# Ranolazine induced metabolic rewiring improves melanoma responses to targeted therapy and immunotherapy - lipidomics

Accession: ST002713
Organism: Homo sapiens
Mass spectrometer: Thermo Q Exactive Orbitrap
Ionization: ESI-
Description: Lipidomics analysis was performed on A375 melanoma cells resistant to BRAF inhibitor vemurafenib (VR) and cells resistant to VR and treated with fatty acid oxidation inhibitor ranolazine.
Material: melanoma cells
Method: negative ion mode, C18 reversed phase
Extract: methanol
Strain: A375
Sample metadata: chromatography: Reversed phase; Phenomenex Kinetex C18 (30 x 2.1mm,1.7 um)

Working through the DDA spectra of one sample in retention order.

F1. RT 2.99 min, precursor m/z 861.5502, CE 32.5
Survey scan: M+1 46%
tall, above 20% of base peak	78.9576	241.0117 [C6H10O8P-]	281.2487 [C18H33O2-]	861.5464 [precursor]
medium, 5-20%	96.9685 [H2O4P-]	152.9948 [C3H6O5P-]	223.0004 [C6H8O7P-]	279.2333 [C18H31O2-]	283.2644 [C18H35O2-]	417.2415 [C28H33O3-]	579.2955
short, below 5%	92.0982	92.1039	297.0388 [C16H9O6-]
Annotation: Level 3: PI 18:1_18:1 | C45H83O13P | [M-H]-.

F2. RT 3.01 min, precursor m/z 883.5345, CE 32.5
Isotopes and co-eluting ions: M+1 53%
tall, above 20% of base peak	78.9575	152.9947 [C3H6O5P-]	241.0115 [C6H10O8P-]	281.2488 [C18H33O2-]	303.2332 [C20H31O2-]	417.2410 [C21H38O6P-]	883.5355 [precursor]
medium, 5-20%	92.1005	96.9684 [H2O4P-]	223.0003 [C6H8O7P-]	297.0381 [C9H14O9P-]	301.2182	579.2933 [C27H48O11P-]	622.3361
Annotation: Fragments are those of a phosphatidylinositol. Mass fits PI 18:1_20:4, C47H81O13P, as [M-H]-. Double-bond positions are not determined.

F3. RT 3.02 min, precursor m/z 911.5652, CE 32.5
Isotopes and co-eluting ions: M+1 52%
tall, above 20% of base peak	78.9575	92.1029	152.9948 [C3H6O5P-]	241.0123 [C6H10O8P-]	283.2642 [C18H35O2-]	329.2497	911.5664 [precursor]
medium, 5-20%	92.0967	96.9683	223.0018 [C6H8O7P-]	281.2473 [C18H33O2-]	419.2569 [C21H40O6P-]	581.3088 [C27H50O11P-]	785.2882
Annotation: Level 3: PI 18:0_22:5 | C49H85O13P | [M-H]-.

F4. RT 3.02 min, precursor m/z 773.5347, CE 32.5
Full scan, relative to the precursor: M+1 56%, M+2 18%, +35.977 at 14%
tall, above 20% of base peak	281.2487 [C18H33O2-]
medium, 5-20%	92.0993	152.9944
short, below 5%	78.9576	773.5315 [precursor]
Annotation: [M-H]- of PG 18:1_18:1, C42H79O10P (rule-based lipid annotation). Chain lengths come from the fragments; sn-positions and double-bond positions are open.

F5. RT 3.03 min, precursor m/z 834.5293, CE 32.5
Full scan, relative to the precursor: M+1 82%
tall, above 20% of base peak	78.9576	152.9948 [C3H6O5P-]	283.2646 [C18H35O2-]	419.2566 [C21H40O6P-]
medium, 5-20%	92.0978	92.1036	281.2473 [C18H33O2-]	327.2328 [C22H31O2-]	437.2665 [C21H42O7P-]
short, below 5%	96.9680	362.9705	463.2238	747.4916	834.5292 [precursor]
Annotation: C46H77NO10P-; most likely C46H78NO10P as [M-H]-. No structure assigned. Likely class: Glycerophospholipids. Estimated probability 0.97.

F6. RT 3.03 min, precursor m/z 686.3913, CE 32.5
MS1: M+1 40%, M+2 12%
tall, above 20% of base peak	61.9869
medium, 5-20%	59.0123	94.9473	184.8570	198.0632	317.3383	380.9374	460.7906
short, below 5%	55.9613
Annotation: Unknown.

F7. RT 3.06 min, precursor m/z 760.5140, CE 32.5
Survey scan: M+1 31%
tall, above 20% of base peak	78.9576	152.9947 [C3H6O5P-]	253.2177	255.2333 [C16H31O2-]	281.2480 [C18H33O2-]	283.2641 [C18H35O2-]
medium, 5-20%	92.0981	92.1039	96.9684	168.0426 [C4H11NO4P-]	391.2242 [C19H36O6P-]	419.2583	673.4803 [C37H70O8P-]	686.5303
Annotation: Level 3: PS 34:1 | C40H76NO10P | [M-H]-.

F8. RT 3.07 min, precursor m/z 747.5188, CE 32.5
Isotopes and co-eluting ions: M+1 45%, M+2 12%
tall, above 20% of base peak	255.2328 [C16H31O2-]	281.2488 [C18H33O2-]
medium, 5-20%	78.9575	152.9947 [C3H6O5P-]	168.0427	673.5269	747.5206 [precursor]
short, below 5%	171.0059
Annotation: phosphatidylglycerol (or its isomer BMP); PG 16:0_18:1; C40H77O10P; [M-H]-. Chain lengths come from the fragments; sn-positions and double-bond positions are open.

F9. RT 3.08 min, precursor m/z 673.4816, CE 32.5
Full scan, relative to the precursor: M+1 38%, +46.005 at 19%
tall, above 20% of base peak	78.9574	92.1026	152.9952 [C3H6O5P-]	255.2336	281.2486 [C18H33O2-]
medium, 5-20%	50.9298	59.8893	339.4117
Annotation: Lipid: PA 16:0_18:1 (C37H71O8P, [M-H]-). Double-bond positions are not determined.

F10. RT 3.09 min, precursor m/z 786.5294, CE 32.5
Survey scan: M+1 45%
tall, above 20% of base peak	78.9576	152.9948 [C3H6O5P-]	279.2330 [C18H31O2-]	281.2488 [C18H33O2-]	283.2644 [C18H35O2-]	417.2426 [C28H33O3-]	419.2560 [C21H40O6P-]
medium, 5-20%	96.9680	354.1725	415.2225	435.2477	437.2669 [C21H42O7P-]	699.4976
short, below 5%	401.0337
Annotation: PS 36:2, C42H78NO10P, [M-H]-; phosphatidylserine by its class-specific fragments. Sum composition; the individual chains are not resolved.

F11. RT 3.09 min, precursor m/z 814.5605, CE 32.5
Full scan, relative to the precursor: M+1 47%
tall, above 20% of base peak	253.2171 [C16H29O2-]	279.2331 [C18H31O2-]
medium, 5-20%	59.0125	78.9576	92.1008	152.9946 [C3H6O5P-]	168.0424 [C4H11NO4P-]	309.2805
short, below 5%	224.0698 [C7H15NO5P-]	255.2331	277.2163 [C18H29O2-]	281.2478 [C18H33O2-]	283.2653	740.5297
Annotation: C44H81NO10P-; most likely C42H78NO8P as [M+CH3COO]-. No structure assigned. Likely class: Glycerophospholipids. Estimated probability 0.93.

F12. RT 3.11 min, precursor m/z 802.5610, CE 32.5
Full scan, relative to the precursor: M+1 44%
tall, above 20% of base peak	253.2175 [C16H29O2-]	267.2325 [C17H31O2-]	283.2653
medium, 5-20%	59.0124	78.9576	152.9949 [C3H6O5P-]	224.0697 [C7H15NO5P-]	241.2170 [C15H29O2-]	261.1815	278.7260	281.9060	536.7964
Annotation: C43H81NO10P-; most likely C42H80NO8P as [M+HCOO]-. No structure assigned. Likely class: Glycerophospholipids. Estimated probability 0.94.

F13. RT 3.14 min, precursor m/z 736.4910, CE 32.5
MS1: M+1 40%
tall, above 20% of base peak	53.0356	53.9987 [C2NO-]	59.0653	92.0975	92.1023	106.8743	227.2005 [C14H27O2-]	250.7814	253.2173 [C16H29O2-]	255.2331 [C16H31O2-]	303.2328 [C20H31O2-]	309.3315	497.2866
Annotation: [M+Na-2H]- of PE 34:2, C39H74NO8P. Another ion of the same compound would help confirm this. Estimated probability 0.91.

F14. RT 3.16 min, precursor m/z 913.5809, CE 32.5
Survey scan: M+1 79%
tall, above 20% of base peak	78.9577	92.0989	122.9477 [CO5P-]	152.9939	241.0122 [C6H10O8P-]	283.2645 [C18H35O2-]	331.2641 [C22H35O2-]	426.8335	913.5818 [precursor]
medium, 5-20%	97.9639
Annotation: Level 3: PI 18:0_22:4 | C49H87O13P | [M-H]-. Double-bond positions are not determined.

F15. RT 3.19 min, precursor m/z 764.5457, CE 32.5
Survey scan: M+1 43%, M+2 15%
tall, above 20% of base peak	227.2012 [C14H27O2-]	255.2327 [C16H31O2-]
medium, 5-20%	59.0123	61.9869	78.9576	92.1024	168.0424 [C4H11NO4P-]	253.2171 [C16H29O2-]	281.2487 [C18H33O2-]	303.2336	690.4973
short, below 5%	92.0974	329.2480 [C22H33O2-]	331.2661
Annotation: Composition C40H79NO10P-; not identified further. Likely class: Glycerophospholipids. Estimated probability 0.99.

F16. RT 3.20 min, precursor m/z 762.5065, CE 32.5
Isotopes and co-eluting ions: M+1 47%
tall, above 20% of base peak	61.9869	78.9576	168.0421 [C4H11NO4P-]	255.2327 [C16H31O2-]	327.2333	688.5489
medium, 5-20%	59.0123	92.0989	140.0108 [C2H7NO4P-]	227.2019 [C14H27O2-]	253.2169 [C16H29O2-]	281.2499	283.2422 [C21H31-]	283.2703
Annotation: Fragments are those of a phosphatidylethanolamine. Mass fits PE 16:0_22:6, C43H74NO8P, as [M-H]-. Double-bond positions are not determined.

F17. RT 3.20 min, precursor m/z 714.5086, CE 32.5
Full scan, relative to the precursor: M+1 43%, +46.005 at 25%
tall, above 20% of base peak	253.2170 [C16H29O2-]	255.2328 [C16H31O2-]	279.2328 [C18H31O2-]	281.2485 [C18H33O2-]
medium, 5-20%	140.0107 [C2H7NO4P-]
short, below 5%	78.9576	92.0969	92.1022	196.0375	253.1900
Annotation: phosphatidylethanolamine; PE 34:2; C39H74NO8P; [M-H]-. Only the total of carbons and double bonds is known.

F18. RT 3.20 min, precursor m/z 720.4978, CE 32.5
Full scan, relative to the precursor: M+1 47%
tall, above 20% of base peak	92.1013	257.2270 [C19H29-]	301.2174 [C20H29O2-]	436.2810
medium, 5-20%	59.0123	78.9574	86.0763	156.0537	303.2325 [C20H31O2-]
Annotation: C41H71NO7P-; most likely C41H72NO7P as [M-H]-. No structure assigned. Likely class: Glycerophospholipids. Estimated probability 0.95.

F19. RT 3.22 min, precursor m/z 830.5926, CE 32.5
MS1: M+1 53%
tall, above 20% of base peak	267.2330 [C17H31O2-]	281.2486 [C18H33O2-]
medium, 5-20%	59.0124	78.9577	168.0421 [C4H11NO4P-]	253.2178	269.2496	279.2335	756.5507
short, below 5%	92.0982	152.9945	224.0692	295.2640	506.3182
Annotation: Fragments are those of a phosphatidylcholine. Mass fits PC 17:1_18:1, C43H82NO8P, as [M+CH3COO]-. Double-bond positions are not determined.

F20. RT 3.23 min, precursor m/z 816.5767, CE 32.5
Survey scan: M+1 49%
tall, above 20% of base peak	59.0124	253.2171 [C16H29O2-]	255.2328 [C16H31O2-]	279.2330 [C18H31O2-]	281.2487 [C18H33O2-]
medium, 5-20%	78.9577	152.9950 [C3H6O5P-]	168.0419 [C4H11NO4P-]	224.0693 [C7H15NO5P-]	742.5458
short, below 5%	83.0233	92.1002	267.2331	311.2971
Annotation: C44H83NO10P-; most likely C42H80NO8P as [M+CH3COO]-. No structure assigned. Likely class: Glycerophospholipids. Estimated probability 0.98.

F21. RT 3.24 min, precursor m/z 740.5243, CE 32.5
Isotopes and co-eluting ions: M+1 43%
tall, above 20% of base peak	279.2330 [C18H31O2-]	281.2486 [C18H33O2-]
medium, 5-20%	92.1000	140.0104
short, below 5%	78.9576	196.0379	253.2173	255.2331	305.2489	740.5181 [precursor]
Annotation: Head-group and chain ions give phosphatidylethanolamine: PE 18:1_18:2, C41H76NO8P, [M-H]-. Chain lengths come from the fragments; sn-positions and double-bond positions are open.

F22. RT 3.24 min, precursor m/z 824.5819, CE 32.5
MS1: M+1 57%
tall, above 20% of base peak	92.0999	303.2331 [C20H31O2-]	464.3152
medium, 5-20%	59.0124	78.9577	123.1505	168.0420 [C4H11NO4P-]	224.0692 [C7H15NO5P-]	259.2426 [C19H31-]	280.9130	615.7977
short, below 5%	61.9927	61.9961	230.8072
Annotation: C46H83NO9P-; most likely C44H80NO7P as [M+CH3COO]-. No structure assigned. Likely class: Glycerophospholipids. Estimated probability 0.92.

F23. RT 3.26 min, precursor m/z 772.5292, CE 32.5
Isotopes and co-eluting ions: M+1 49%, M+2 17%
tall, above 20% of base peak	78.9576	283.2431 [C21H31-]	327.2328 [C22H31O2-]	462.2979 [C23H45NO6P-]
medium, 5-20%	59.0123	92.0991	140.0109 [C2H7NO4P-]	196.0375 [C5H11NO5P-]	229.1959 [C17H25-]	265.2539 [C18H33O-]	444.2884 [C23H43NO5P-]	668.9498
short, below 5%	58.0699
Annotation: C45H75NO7P-; most likely C45H76NO7P as [M-H]-. No structure assigned. Likely class: Glycerophospholipids. Estimated probability 1.00.

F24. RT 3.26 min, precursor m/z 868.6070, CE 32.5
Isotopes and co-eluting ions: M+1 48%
tall, above 20% of base peak	255.2328 [C16H31O2-]	331.2646
medium, 5-20%	78.9577	92.1027	168.0424 [C4H11NO4P-]	279.2331 [C18H31O2-]	281.2482 [C18H33O2-]	283.2642 [C18H35O2-]	303.2328 [C20H31O2-]	305.2487 [C20H33O2-]	794.5702 [C45H81NO8P-]
short, below 5%	83.0234	92.0971	282.2504
Annotation: Fragments are those of a phosphatidylcholine. Mass fits PC 38:4, C46H84NO8P, as [M+CH3COO]-.

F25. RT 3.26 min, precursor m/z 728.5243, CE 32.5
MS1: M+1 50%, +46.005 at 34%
tall, above 20% of base peak	267.2329 [C17H31O2-]	279.2335	281.2490 [C18H33O2-]
medium, 5-20%	92.1014	140.0110 [C2H7NO4P-]	269.2492
short, below 5%	56.9257	58.0098	196.0377 [C5H11NO5P-]	216.9996	321.2765	599.4388
Annotation: Level 3: PE 17:1_18:1 | C40H76NO8P | [M-H]-.

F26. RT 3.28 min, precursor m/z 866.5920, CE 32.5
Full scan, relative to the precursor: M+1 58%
tall, above 20% of base peak	92.1012	255.2328 [C16H31O2-]	281.2487 [C18H33O2-]	303.2327 [C20H31O2-]	329.2490
medium, 5-20%	78.9576	168.0422 [C4H11NO4P-]	224.0678	253.2167 [C16H29O2-]	259.2430 [C19H31-]	506.3225	792.5582
Annotation: C48H85NO10P-; most likely C46H82NO8P as [M+CH3COO]-. No structure assigned. Likely class: Glycerophospholipids. Estimated probability 0.80.

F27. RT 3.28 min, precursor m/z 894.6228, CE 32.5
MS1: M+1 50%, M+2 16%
tall, above 20% of base peak	92.0995	255.2328 [C16H31O2-]	281.2487 [C18H33O2-]	329.2481 [C22H33O2-]	331.2638 [C22H35O2-]
medium, 5-20%	78.9577	168.0415 [C8H8O4-•]	253.2174 [C16H29O2-]	283.2646	303.2326 [C20H31O2-]	333.2825	357.2807	584.9395	820.5799
Annotation: PC 40:5, C48H86NO8P, [M+CH3COO]-; phosphatidylcholine by its class-specific fragments.

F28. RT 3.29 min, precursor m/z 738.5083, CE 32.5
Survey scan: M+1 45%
tall, above 20% of base peak	92.0998	255.2331 [C16H31O2-]	303.2326 [C20H31O2-]
medium, 5-20%	59.0125	107.9097	186.0160 [C3H9NO6P-]	196.0372 [C5H11NO5P-]	235.0847	259.2429 [C19H31-]	555.6399
Annotation: Lipid: PE 16:0_20:4 (C41H74NO8P, [M-H]-). Chain lengths come from the fragments; sn-positions and double-bond positions are open.

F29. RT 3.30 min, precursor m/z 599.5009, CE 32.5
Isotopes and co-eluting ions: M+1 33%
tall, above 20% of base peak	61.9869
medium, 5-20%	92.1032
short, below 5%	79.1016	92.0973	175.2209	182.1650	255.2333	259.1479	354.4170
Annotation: No annotation.

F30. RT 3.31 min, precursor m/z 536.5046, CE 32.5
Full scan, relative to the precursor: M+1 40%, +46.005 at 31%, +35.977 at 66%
tall, above 20% of base peak	59.0124	237.2213 [C16H29O-]	254.2489 [C16H32NO-]	280.2646 [C18H34NO-]	536.5040 [precursor]
medium, 5-20%	61.9869	74.0809	76.9548	92.1033	263.2378 [C18H31O-]	293.8140	296.2588 [C18H34NO2-]	399.2432
Annotation: Composition C34H66NO3-; not identified further. Likely class: Sphingolipids. Estimated probability 1.00.
